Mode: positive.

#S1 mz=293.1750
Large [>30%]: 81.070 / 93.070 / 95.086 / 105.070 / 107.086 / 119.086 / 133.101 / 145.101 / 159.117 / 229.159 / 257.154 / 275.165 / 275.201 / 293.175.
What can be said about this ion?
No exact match. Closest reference: Verrucarol, CC1=CC2OC3CC(O)C(C)(C2(CO)CC1)C31CO1 ([M+H]+ 267.1591), shifted by +26.0157 (+C2H2). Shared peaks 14, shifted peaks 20. So [M+H]+ of C17H24O4. The formula is firmer than the structure. Elutes at 8.7 min.
Peak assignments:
293.175: C17H25O4+ (precursor)
275.165: C17H23O3+ (loss of H2O)
257.154: C17H21O2+ (loss of 2 H2O)
229.159: C16H21O+ (loss of CH2O2 + H2O)
159.117: C12H15+
119.086: C9H11+
107.086: C8H11+
105.070: C8H9+
95.086: C7H11+
93.070: C7H9+
81.070: C6H9+

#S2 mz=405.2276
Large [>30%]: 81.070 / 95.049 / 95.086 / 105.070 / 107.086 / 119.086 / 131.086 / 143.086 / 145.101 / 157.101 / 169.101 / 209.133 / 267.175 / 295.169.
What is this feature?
C23H33O6+; most likely C23H32O6 as [M+H]+. No structure assigned. Elutes at 8.9 min.
Peak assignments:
295.169: C20H23O2+
267.175: C19H23O+
209.133: C16H17+
169.101: C13H13+
157.101: C12H13+
143.086: C11H11+
131.086: C10H11+
119.086: C9H11+
107.086: C8H11+
105.070: C8H9+
95.086: C7H11+
95.049: C6H7O+
81.070: C6H9+

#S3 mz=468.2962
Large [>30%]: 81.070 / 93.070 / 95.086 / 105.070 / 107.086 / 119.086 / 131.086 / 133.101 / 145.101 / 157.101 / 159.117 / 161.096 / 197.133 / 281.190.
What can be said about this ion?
C25H42NO7+; most likely C25H38O7 as [M+NH4]+. No structure assigned. Elutes at 9.0 min.
Peak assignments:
197.133: C15H17+
161.096: C11H13O+
159.117: C12H15+
157.101: C12H13+
131.086: C10H11+
119.086: C9H11+
107.086: C8H11+
105.070: C8H9+
95.086: C7H11+
93.070: C7H9+
81.070: C6H9+

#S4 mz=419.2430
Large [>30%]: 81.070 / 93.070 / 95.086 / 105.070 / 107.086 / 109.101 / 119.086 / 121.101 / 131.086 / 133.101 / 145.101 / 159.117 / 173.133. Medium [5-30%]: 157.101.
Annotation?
Composition C24H35O6+; not identified further. Elutes at 9.1 min.
Peak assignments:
173.133: C13H17+
159.117: C12H15+
157.101: C12H13+
131.086: C10H11+
119.086: C9H11+
109.101: C8H13+
107.086: C8H11+
105.070: C8H9+
95.086: C7H11+
93.070: C7H9+
81.070: C6H9+

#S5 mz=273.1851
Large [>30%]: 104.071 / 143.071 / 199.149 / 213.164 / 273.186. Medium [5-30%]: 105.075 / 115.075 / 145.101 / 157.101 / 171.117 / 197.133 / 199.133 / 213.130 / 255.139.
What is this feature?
Composition C18H25O2+; not identified further. Elutes at 9.1 min.
Peak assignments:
273.186: C18H25O2+ (precursor)
213.164: C16H21+ (loss of C2H4O2)
199.149: C15H19+ (loss of C3H6O2)
197.133: C15H17+ (loss of C3H8O2)
171.117: C13H15+
157.101: C12H13+
115.075: C6H11O2+

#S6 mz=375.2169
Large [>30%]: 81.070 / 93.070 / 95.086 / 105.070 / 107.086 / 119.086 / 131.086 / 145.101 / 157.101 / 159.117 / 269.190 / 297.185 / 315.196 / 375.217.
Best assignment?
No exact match. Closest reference: 5-[5-(acetyloxymethyl)-1,2,4a-trimethyl-7-oxo-3,4,8,8a-tetrahydro-2H-naphthalen-1-yl]-3-methylpentanoic acid, CC(=O)OCC1=CC(=O)CC2C1(C)CCC(C)C2(C)CCC(C)CC(=O)O ([M+H]+ 379.2479), shifted by -4.0313 (-H4). (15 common, 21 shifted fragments) That gives C22H30O5 ([M+H]+). The scaffold is a hypothesis. Elutes at 9.3 min.
Peak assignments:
375.217: C22H31O5+ (precursor)
315.196: C20H27O3+ (loss of C2H4O2)
297.185: C20H25O2+ (loss of C2H6O3)
269.190: C19H25O+
159.117: C12H15+
157.101: C12H13+
131.086: C10H11+
119.086: C9H11+
107.086: C8H11+
105.070: C8H9+
95.086: C7H11+
81.070: C6H9+

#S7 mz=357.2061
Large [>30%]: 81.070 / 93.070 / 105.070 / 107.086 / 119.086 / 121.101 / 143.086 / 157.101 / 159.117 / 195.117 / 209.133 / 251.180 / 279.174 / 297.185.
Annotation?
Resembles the [M+H-H2O]+ spectrum of Iloprost (CC#CCC(C)C(O)C=CC1C(O)CC2CC(=CCCCC(=O)O)CC21, m/z 343.2268); the precursor differs by +O -H2. (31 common, 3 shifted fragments) That gives C22H29O4+. The scaffold is a hypothesis. Elutes at 9.7 min.
Peak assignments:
209.133: C16H17+
195.117: C15H15+
159.117: C12H15+
157.101: C12H13+
143.086: C11H11+
119.086: C9H11+
107.086: C8H11+
105.070: C8H9+
93.070: C7H9+
81.070: C6H9+

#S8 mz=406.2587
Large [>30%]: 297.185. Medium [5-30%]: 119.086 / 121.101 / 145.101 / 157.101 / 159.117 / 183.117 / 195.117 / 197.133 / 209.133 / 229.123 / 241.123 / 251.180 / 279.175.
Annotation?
C23H36NO5+; most likely C23H32O5 as [M+NH4]+. No structure assigned. Elutes at 10.1 min.
Peak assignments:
297.185: C20H25O2+
279.175: C20H23O+
229.123: C15H17O2+
209.133: C16H17+
197.133: C15H17+
195.117: C15H15+
183.117: C14H15+
159.117: C12H15+
157.101: C12H13+
119.086: C9H11+

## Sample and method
Source given for the study: environmental samples
Mass spectrometer: Q Exactive
Study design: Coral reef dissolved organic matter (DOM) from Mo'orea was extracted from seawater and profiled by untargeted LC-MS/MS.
Material: seawater DOM (PPL extract)
Method: Q Exactive LC-MS/MS, PPL extract
Setting: coral reef, Mo'orea
Dataset: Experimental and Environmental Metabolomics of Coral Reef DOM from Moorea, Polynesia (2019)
Tags: Dissolved organic matter, DOM, Marine metabolomics, Coral reef
